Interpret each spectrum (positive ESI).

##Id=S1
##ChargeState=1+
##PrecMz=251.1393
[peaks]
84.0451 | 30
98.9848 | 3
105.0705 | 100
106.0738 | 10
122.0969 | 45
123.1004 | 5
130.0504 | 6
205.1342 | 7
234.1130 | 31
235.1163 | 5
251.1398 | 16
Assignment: Ion C13H19N2O3+, likely [M+H]+ of C13H18N2O3; structure open. Class: Carboxylic acids and derivatives. Retention 412 s.
Candidates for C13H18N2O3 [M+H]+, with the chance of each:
  2-amino-5-oxo-5-(2-phenylethylamino)pentanoic acid, NC(CCC(=O)NCCc1ccccc1)C(=O)O (in silico) (23%)
  not listed (77%)

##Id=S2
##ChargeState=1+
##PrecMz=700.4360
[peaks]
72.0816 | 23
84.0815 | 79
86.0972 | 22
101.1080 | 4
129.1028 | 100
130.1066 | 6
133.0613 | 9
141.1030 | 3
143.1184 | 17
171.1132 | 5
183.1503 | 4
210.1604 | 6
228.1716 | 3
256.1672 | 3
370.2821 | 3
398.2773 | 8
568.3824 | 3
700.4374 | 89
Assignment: Ion C31H58N9O9+, likely [M+H]+ of C31H57N9O9; structure open. Class: Carboxylic acids and derivatives. Retention 406 s.

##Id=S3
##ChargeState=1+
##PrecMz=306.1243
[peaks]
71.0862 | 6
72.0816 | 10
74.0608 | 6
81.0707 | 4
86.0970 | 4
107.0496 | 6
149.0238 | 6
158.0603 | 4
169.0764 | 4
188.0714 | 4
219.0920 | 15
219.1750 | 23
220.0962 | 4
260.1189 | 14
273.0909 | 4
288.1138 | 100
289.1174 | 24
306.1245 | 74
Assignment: Ion C18H16N3O2+, likely [M+H]+ of C18H15N3O2; structure open. Retention 406 s.

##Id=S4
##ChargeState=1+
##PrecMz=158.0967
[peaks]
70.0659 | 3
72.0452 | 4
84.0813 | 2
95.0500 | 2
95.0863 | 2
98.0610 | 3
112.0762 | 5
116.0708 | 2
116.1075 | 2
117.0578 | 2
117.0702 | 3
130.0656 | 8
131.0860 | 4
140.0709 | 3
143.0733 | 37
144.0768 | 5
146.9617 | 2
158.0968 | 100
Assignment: Composition C11H12N+; not identified further. May be an in-source fragment. Retention 413 s.

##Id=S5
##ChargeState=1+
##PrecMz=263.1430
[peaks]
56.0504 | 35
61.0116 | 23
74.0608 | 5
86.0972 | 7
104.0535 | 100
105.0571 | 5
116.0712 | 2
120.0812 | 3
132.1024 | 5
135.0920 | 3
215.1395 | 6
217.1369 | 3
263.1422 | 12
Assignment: Composition C11H23N2O3S+; not identified further. Class: Carboxylic acids and derivatives. Retention 393 s.

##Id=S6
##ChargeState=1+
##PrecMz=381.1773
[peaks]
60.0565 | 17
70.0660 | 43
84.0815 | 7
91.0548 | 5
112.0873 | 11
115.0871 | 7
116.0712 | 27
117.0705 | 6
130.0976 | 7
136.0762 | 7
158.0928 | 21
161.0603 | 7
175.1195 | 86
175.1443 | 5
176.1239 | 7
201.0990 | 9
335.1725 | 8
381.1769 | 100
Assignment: Ion C17H25N4O6+, likely [M+H]+ of C17H24N4O6; structure open. Class: Carboxylic acids and derivatives. Retention 411 s.
Candidates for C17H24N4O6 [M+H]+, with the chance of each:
  N=C(N)NCCCC(NC(=O)CC(O)(Cc1ccccc1)C(=O)O)C(=O)O (in silico) (14%)
  not listed (86%)

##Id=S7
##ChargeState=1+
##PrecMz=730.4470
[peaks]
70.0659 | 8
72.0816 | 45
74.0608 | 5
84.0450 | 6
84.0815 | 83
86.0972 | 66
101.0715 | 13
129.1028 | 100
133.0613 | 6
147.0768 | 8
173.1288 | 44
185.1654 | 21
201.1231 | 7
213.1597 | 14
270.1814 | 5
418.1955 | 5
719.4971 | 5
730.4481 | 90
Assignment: Ion C32H60N9O10+, likely [M+H]+ of C32H59N9O10; structure open. Class: Carboxylic acids and derivatives. Retention 413 s.

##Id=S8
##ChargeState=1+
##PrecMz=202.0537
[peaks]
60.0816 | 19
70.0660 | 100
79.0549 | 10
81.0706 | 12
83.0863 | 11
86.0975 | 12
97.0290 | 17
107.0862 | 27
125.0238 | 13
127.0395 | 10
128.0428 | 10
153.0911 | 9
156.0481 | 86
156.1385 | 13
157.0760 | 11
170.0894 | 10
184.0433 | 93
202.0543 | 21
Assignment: Ion C8H12NO3S+, likely [M+H]+ of C8H11NO3S; structure open. Retention 403 s.

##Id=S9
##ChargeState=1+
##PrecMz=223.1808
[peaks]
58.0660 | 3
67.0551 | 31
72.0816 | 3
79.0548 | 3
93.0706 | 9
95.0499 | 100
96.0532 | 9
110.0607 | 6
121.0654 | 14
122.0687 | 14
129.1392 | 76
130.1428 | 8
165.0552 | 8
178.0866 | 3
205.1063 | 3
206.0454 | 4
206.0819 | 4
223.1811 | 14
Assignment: Ion C13H23N2O+, likely [M+H]+ of C13H22N2O; structure open. Retention 393 s.
Candidates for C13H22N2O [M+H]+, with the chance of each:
  Nigragillin, CC=CC=CC(=O)N1CC(C)N(C)CC1C (28%)
  1-(2,4,6-trimethylpiperazin-1-yl)hexa-2,4-dien-1-one, CC=CC=CC(=O)N1C(C)CN(C)CC1C (10%)
  not listed (62%)

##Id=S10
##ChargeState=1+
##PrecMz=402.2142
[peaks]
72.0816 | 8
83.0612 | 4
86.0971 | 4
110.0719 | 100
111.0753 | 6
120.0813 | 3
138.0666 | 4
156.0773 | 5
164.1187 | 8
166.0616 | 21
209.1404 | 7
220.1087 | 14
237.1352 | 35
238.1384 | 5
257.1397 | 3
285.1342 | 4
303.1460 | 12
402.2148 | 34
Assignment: Ion C20H28N5O4+, likely [M+H]+ of C20H27N5O4; structure open. Class: Polypeptides. Retention 399 s.
Candidates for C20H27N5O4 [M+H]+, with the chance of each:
  CC(C)C(N)C(=O)NC(Cc1cnc[nH]1)C(=O)NC(Cc1ccccc1)C(=O)O (57%)
  not listed (43%)

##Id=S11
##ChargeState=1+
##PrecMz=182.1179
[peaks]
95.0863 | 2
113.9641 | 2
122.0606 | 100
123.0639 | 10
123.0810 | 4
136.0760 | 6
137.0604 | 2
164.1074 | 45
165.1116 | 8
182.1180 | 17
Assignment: Ion C10H16NO2+, likely [M+H]+ of C10H15NO2; structure open. Retention 405 s.

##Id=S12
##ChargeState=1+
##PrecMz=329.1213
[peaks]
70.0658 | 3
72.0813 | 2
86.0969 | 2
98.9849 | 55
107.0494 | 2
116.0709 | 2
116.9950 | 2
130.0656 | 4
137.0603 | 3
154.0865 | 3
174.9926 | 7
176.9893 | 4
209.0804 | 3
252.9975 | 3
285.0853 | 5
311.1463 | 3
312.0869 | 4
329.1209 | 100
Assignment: Ion C13H22NaO8+, likely [M+Na]+ of C13H22O8; structure open. Another ion of the same compound would help confirm this. Retention 394 s.

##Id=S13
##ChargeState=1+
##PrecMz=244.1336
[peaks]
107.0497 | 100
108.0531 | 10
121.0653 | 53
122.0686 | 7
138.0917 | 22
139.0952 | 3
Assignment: Ion C15H18NO2+, likely [M+H]+ of C15H17NO2; structure open. Retention 395 s.
Candidates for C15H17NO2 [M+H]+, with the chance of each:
  4-[2-[(4-hydroxyphenyl)methylamino]ethyl]phenol, Oc1ccc(CCNCc2ccc(O)cc2)cc1 (22%)
  not listed (78%)

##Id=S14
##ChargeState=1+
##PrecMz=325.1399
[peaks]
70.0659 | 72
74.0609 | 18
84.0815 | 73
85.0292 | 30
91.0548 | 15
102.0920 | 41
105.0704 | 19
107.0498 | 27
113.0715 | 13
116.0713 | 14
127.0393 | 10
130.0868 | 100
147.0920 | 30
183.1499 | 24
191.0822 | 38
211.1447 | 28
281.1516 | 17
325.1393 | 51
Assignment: Tentative composition C15H21N2O6+. Retention 409 s.

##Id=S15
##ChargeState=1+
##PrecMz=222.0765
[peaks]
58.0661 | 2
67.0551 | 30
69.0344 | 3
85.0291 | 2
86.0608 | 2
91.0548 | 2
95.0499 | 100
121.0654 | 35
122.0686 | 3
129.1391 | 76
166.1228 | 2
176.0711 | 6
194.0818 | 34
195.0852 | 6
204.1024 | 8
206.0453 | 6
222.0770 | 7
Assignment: Composition C11H12NO4+; not identified further. Retention 392 s.

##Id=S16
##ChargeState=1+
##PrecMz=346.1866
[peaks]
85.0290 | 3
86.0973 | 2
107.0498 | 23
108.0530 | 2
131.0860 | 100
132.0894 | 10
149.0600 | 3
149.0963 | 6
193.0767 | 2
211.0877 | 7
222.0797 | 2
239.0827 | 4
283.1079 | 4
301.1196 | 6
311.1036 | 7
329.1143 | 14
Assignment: Ion C16H28NO7+, likely [M+NH4]+ of C16H24O7; structure open. Retention 408 s.
Candidates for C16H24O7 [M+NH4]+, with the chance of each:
  CC(C)(O)c1ccc(COC2OC(CO)C(O)C(O)C2O)cc1 (6%)
  CC(O)CC(OC1OC(CO)C(O)C(O)C1O)c1ccccc1 (in silico) (5%)
  CC(CC(O)c1ccccc1)OC1OC(CO)C(O)C(O)C1O (in silico) (3%)
  not listed (86%)

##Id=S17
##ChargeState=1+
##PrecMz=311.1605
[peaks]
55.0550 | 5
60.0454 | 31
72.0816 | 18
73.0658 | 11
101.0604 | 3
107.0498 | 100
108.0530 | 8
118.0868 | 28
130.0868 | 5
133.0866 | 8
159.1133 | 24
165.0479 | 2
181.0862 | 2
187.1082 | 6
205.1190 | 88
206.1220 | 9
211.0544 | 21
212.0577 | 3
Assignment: Ion C15H23N2O5+, likely [M+H]+ of C15H22N2O5; structure open. Class: Carboxylic acids and derivatives. Retention 412 s.

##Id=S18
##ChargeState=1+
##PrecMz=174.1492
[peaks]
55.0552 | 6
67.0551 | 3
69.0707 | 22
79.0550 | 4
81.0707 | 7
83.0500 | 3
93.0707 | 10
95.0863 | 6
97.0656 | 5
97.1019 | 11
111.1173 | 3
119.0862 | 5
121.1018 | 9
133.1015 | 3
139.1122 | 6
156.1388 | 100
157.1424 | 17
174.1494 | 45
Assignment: Composition C9H20NO2+; not identified further. Retention 398 s.

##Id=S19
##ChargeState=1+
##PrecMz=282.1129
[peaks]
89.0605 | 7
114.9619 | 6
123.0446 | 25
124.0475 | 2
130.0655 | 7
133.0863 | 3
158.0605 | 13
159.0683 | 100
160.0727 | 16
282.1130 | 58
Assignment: Ion C17H16NO3+, likely [M+H]+ of C17H15NO3; structure open. Retention 401 s.

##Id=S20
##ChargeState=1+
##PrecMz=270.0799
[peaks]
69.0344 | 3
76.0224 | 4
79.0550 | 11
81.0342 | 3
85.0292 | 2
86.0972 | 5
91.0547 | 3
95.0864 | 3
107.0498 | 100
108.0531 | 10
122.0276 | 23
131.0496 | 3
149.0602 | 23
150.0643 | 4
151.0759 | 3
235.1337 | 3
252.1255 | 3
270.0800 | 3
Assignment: Ion C12H16NO4S+, likely [M+H]+ of C12H15NO4S; structure open. Class: Carboxylic acids and derivatives. Retention 396 s.
Candidates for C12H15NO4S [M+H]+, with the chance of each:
  NC(CSC(CC(=O)O)c1ccccc1)C(=O)O (in silico) (21%)
  not listed (79%)

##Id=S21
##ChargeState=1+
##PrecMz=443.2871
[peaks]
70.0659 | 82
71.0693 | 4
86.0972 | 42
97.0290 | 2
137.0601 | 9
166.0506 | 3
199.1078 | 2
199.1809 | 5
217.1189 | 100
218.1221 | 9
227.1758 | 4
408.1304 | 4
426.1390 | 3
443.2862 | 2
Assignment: Ion C21H39N4O6+, likely [M+H]+ of C21H38N4O6; structure open. Class: Polypeptides. Retention 415 s.
Candidates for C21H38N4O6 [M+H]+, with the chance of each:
  CCC(C)C(N)C(=O)NC(C(=O)N1CCCC1C(=O)NC(C(=O)O)C(C)O)C(C)CC (in silico) (5%)
  CCC(C)C(NC(=O)C(N)CC(C)C)C(=O)N1CCCC1C(=O)NC(C(=O)O)C(C)O (in silico) (4%)
  CCC(C)C(N)C(=O)NC(CC(C)C)C(=O)N1CCCC1C(=O)NC(C(=O)O)C(C)O (in silico) (3%)
  not listed (88%)

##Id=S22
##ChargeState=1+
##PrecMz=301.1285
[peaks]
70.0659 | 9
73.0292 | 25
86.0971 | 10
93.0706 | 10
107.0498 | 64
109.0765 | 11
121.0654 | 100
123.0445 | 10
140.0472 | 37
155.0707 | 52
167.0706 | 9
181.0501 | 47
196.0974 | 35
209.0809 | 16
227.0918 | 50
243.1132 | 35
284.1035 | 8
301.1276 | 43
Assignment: Ion C14H21O7+, likely [M+H]+ of C14H20O7; structure open. Retention 396 s.

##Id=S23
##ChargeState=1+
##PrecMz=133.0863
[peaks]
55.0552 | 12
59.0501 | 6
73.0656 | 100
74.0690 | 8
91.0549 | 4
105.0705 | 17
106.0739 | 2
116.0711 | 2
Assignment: Ion C6H13O3+, likely [M+H]+ of C6H12O3; structure open. Retention 400 s.

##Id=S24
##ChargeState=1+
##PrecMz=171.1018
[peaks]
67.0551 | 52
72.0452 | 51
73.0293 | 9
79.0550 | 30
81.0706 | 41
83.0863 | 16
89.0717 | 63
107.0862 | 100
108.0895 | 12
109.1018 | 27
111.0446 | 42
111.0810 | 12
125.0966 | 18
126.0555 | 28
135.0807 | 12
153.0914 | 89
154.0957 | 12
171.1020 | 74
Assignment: Ion C9H15O3+, likely [M+H]+ of C9H14O3; structure open. Retention 414 s.

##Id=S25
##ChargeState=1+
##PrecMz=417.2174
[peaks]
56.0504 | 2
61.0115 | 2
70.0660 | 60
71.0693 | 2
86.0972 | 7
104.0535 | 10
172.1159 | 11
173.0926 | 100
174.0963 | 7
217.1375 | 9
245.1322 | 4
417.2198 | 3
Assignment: Ion C18H33N4O5S+, likely [M+H]+ of C18H32N4O5S; structure open. Class: Carboxylic acids and derivatives. Retention 401 s.
Candidates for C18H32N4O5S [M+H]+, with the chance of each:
  CSCCC(N)C(=O)NC(CC(C)C)C(=O)N1CCCC1C(=O)NCC(=O)O (in silico) (9%)
  CCC(C)C(NC(=O)C(N)CCSC)C(=O)N1CCCC1C(=O)NCC(=O)O (in silico) (5%)
  not listed (86%)

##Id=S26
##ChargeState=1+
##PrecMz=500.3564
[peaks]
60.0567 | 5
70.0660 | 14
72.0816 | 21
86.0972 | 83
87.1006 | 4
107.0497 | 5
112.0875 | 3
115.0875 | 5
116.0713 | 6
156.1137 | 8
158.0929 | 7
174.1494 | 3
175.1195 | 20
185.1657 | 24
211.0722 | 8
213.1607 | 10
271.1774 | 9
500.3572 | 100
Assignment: Ion C23H46N7O5+, likely [M+H]+ of C23H45N7O5; structure open. Class: Polypeptides. Retention 399 s.

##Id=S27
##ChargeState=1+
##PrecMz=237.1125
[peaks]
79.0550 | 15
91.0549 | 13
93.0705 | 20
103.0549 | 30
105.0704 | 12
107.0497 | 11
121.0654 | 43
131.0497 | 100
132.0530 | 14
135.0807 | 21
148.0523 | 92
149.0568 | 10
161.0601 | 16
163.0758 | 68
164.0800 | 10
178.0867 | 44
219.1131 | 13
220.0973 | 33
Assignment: Ion C13H17O4+, likely [M+H]+ of C13H16O4; structure open. Retention 393 s.

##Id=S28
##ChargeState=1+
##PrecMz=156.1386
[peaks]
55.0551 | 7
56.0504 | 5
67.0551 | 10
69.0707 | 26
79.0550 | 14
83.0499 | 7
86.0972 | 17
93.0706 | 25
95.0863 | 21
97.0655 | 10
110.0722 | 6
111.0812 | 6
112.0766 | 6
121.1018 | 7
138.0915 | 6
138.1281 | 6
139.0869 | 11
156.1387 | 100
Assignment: Composition C9H18NO+; not identified further. Retention 399 s.
Candidates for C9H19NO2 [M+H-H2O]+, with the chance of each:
  9-aminononanoic acid, NCCCCCCCCC(=O)O (15%)
  not listed (85%)

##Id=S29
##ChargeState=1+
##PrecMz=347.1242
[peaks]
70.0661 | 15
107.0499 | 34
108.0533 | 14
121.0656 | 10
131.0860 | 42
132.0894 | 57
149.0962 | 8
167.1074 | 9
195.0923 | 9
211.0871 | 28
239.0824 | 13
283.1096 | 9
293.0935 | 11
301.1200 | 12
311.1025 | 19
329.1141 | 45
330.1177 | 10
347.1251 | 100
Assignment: Ion C17H19N2O6+, likely [M+H]+ of C17H18N2O6; structure open. Retention 406 s.

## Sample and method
Source: Cyrtopodium glutiniferum
Acquired on: Q Exactive Plus
Preparation in this study: Orchid extracts analysed on a Q Exactive Plus mass spectrometer.
Study: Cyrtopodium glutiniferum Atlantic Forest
